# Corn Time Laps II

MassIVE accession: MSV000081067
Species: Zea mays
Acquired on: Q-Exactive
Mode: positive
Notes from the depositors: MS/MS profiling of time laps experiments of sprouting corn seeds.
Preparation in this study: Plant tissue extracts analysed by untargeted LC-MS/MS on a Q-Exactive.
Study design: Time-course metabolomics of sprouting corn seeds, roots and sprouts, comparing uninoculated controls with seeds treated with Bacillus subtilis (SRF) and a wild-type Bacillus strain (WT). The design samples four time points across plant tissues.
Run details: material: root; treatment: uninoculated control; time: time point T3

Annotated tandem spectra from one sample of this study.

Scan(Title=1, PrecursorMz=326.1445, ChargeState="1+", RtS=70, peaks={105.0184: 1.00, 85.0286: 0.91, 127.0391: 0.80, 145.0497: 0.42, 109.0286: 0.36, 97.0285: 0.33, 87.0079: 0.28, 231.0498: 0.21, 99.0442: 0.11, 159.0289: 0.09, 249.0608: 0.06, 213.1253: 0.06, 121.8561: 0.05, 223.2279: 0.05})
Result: Ion C12H24NO9+, likely [M+NH4]+ of C12H20O9; structure open. Class: Organooxygen compounds. Estimated probability 0.99.
Possible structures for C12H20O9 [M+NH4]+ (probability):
0.15 CC(C)OC1OC(COC(=O)CC(=O)O)C(O)C(O)C1O (in silico)
0.07 CCCOC1OC(COC(=O)CC(=O)O)C(O)C(O)C1O (in silico)
0.78 not listed

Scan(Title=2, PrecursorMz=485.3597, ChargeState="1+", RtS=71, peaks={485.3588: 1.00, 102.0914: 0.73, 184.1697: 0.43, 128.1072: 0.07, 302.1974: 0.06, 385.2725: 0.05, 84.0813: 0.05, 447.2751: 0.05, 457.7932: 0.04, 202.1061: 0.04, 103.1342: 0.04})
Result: Ion C26H49N2O6+, likely [M+H]+ of C26H48N2O6; structure open. Class: Piperidines. Estimated probability 0.98.
Possible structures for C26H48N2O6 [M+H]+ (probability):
0.49 CC1(C)CC(OC(=O)CCC(=O)OC2CC(C)(C)N(CCO)C(C)(C)C2)CC(C)(C)N1CCO
0.05 CCON1C(C)(C)CC(OC(=O)CCC(=O)OC2CC(C)(C)N(OCC)C(C)(C)C2)CC1(C)C
0.46 not listed

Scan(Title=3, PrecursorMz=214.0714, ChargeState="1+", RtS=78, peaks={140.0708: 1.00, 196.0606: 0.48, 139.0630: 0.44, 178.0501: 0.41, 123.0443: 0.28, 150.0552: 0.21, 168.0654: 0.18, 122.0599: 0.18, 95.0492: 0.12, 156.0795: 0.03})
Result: Ion C9H12NO5+, likely [M+H]+ of C9H11NO5; structure open. Estimated probability 1.00.

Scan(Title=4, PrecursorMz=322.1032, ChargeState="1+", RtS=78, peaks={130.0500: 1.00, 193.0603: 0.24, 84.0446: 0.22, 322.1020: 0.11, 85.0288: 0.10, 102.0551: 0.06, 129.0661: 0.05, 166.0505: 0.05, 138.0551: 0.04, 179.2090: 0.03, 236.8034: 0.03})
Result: Composition C14H16N3O6+; not identified further. Class: Carboxylic acids and derivatives. Estimated probability 1.00.

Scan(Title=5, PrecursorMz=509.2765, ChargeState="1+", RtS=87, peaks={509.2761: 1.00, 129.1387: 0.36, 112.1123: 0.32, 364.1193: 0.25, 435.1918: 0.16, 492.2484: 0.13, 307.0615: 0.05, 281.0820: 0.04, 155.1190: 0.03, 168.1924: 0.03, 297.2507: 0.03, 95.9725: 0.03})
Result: Ion C28H37N4O5+, likely [M+H]+ of C28H36N4O5; structure open. Estimated probability 0.98.

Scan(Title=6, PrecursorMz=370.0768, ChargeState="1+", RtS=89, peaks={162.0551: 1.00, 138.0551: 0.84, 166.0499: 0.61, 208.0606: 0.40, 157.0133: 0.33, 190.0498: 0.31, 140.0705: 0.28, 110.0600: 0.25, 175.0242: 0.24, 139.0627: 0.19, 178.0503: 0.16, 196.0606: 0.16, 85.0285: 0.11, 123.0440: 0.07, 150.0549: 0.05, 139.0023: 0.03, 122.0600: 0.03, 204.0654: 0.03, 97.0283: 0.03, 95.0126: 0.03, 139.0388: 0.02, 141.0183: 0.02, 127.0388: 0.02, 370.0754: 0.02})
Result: Ion formula probably C15H16NO10+. Estimated probability 0.81.

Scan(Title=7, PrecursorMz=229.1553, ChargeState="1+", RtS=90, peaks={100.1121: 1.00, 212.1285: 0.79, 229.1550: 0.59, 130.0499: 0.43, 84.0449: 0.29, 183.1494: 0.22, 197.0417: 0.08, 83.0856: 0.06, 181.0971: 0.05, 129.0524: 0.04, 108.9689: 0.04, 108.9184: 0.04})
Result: Ion C11H21N2O3+, likely [M+H]+ of C11H20N2O3; structure open. Class: Carboxylic acids and derivatives. Estimated probability 0.99.
Possible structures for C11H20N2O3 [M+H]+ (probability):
0.49 2-amino-5-(cyclohexylamino)-5-oxopentanoic acid, NC(CCC(=O)NC1CCCCC1)C(=O)O
0.51 not listed

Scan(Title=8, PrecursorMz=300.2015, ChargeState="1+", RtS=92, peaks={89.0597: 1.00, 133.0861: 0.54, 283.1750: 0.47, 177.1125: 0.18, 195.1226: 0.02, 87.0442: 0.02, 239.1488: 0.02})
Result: C12H26O7, seen as [M+NH4]+; assigned to Hexaethylene glycol, OCCOCCOCCOCCOCCOCCO. Class: Organooxygen compounds. Estimated probability 0.95.
Possible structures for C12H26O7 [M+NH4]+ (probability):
0.95 Hexaethylene glycol, OCCOCCOCCOCCOCCOCCO
0.05 not listed

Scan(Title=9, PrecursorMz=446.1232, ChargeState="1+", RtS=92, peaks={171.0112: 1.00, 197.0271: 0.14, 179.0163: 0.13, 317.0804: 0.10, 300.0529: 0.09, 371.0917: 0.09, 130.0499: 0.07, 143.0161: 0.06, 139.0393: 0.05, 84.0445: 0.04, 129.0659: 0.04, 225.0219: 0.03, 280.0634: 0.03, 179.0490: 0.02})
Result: Ion C17H24N3O9S+, likely [M+H]+ of C17H23N3O9S; structure open. Class: Carboxylic acids and derivatives. Estimated probability 1.00.
Possible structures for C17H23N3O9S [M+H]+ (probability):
0.07 COc1cc(O)cc(SCC(NC(=O)CCC(N)C(=O)O)C(=O)NCC(=O)O)c1O
0.04 Cc1c(O)cc(O)c(O)c1SCC(NC(=O)CCC(N)C(=O)O)C(=O)NCC(=O)O (in silico)
0.04 Cc1cc(O)c(O)c(O)c1SCC(NC(=O)CCC(N)C(=O)O)C(=O)NCC(=O)O (in silico)
0.03 Cc1c(SCC(NC(=O)CCC(N)C(=O)O)C(=O)NCC(=O)O)cc(O)c(O)c1O (in silico)
0.82 not listed

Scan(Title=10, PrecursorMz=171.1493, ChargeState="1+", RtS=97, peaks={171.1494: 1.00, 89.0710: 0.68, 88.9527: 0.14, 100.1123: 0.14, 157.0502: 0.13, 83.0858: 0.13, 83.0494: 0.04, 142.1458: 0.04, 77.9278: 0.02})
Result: Ion C9H19N2O+, likely [M+H]+ of C9H18N2O; structure open. Estimated probability 0.91.
Possible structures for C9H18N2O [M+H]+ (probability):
0.04 2-amino-N-cyclohexylpropanamide, CC(N)C(=O)NC1CCCCC1
0.04 2-(methylamino)-N-(1-methylcyclopentyl)acetamide, CNCC(=O)NC1(C)CCCC1
0.04 1-Cyclohexyl-3-ethylurea, CCNC(=O)NC1CCCCC1
0.88 not listed

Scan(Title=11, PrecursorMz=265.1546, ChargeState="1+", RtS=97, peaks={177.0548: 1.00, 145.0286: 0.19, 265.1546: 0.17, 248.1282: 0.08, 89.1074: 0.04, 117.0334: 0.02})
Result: C14H20N2O3, seen as [M+H]+; assigned to Feruloylputrescine, COc1cc(C=CC(=O)NCCCCN)ccc1O. Class: Cinnamic acids and derivatives. Estimated probability 0.99.
Possible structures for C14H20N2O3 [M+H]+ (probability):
0.99 Feruloylputrescine, COc1cc(C=CC(=O)NCCCCN)ccc1O
0.01 not listed

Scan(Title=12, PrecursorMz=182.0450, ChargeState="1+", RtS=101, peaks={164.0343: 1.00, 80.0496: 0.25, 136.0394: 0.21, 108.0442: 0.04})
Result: Ion C8H8NO4+, likely [M+H]+ of C8H7NO4; structure open. Estimated probability 1.00.
Possible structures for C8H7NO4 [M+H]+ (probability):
0.15 4-aminophthalic acid, Nc1ccc(C(=O)O)c(C(=O)O)c1
0.14 DIBOA, O=C1C(O)Oc2ccccc2N1O
0.71 not listed

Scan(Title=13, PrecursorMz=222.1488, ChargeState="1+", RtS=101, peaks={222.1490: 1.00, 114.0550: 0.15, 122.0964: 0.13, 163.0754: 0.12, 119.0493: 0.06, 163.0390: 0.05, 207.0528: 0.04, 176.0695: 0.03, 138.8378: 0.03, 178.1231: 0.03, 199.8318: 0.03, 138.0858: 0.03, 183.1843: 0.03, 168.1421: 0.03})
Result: Composition C13H20NO2+; not identified further. Estimated probability 0.99.

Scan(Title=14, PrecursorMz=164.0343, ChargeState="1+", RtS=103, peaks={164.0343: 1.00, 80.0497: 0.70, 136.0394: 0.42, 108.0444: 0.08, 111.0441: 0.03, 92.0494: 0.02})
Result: Composition C8H6NO3+; not identified further. Estimated probability 1.00.

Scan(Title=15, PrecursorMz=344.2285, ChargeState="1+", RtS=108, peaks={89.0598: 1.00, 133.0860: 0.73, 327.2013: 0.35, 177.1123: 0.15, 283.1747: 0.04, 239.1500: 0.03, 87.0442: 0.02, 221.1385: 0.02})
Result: C14H30O8, seen as [M+NH4]+; assigned to heptaethylene glycol, OCCOCCOCCOCCOCCOCCOCCO. Class: Organooxygen compounds. Estimated probability 0.96.
Possible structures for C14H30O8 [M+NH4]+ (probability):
0.96 heptaethylene glycol, OCCOCCOCCOCCOCCOCCOCCO
0.04 not listed

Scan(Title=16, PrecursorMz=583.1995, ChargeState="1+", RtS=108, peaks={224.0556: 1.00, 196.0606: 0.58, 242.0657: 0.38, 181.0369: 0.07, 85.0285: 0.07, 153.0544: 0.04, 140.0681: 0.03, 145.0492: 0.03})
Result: Ion C22H35N2O16+, likely [M+NH4]+ of C22H31NO16; structure open. Estimated probability 0.99.

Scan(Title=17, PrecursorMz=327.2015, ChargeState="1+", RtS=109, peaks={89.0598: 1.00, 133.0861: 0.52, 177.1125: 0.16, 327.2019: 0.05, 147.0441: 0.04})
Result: C14H30O8, seen as [M+H]+; assigned to heptaethylene glycol, OCCOCCOCCOCCOCCOCCOCCO. Class: Organooxygen compounds. Estimated probability 0.97.
Possible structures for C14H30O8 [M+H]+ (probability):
0.97 heptaethylene glycol, OCCOCCOCCOCCOCCOCCOCCO
0.03 not listed

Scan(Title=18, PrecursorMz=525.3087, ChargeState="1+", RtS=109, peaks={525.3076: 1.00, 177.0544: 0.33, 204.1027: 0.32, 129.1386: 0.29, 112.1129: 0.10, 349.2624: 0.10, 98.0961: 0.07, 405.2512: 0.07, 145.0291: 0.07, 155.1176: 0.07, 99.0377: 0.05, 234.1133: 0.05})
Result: Ion C29H41N4O5+, likely [M+H]+ of C29H40N4O5; structure open. Estimated probability 0.97.
Possible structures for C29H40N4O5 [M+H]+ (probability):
0.16 COc1cc(C=CC(=O)N(CCCNCCCCNCCCN)C(=O)C=Cc2ccc(O)cc2)ccc1O
0.09 COc1cc(C=CC(=O)N2CCCCNCCCNC(c3ccc(O)cc3)CC(=O)NCCC2)ccc1O (in silico)
0.75 not listed
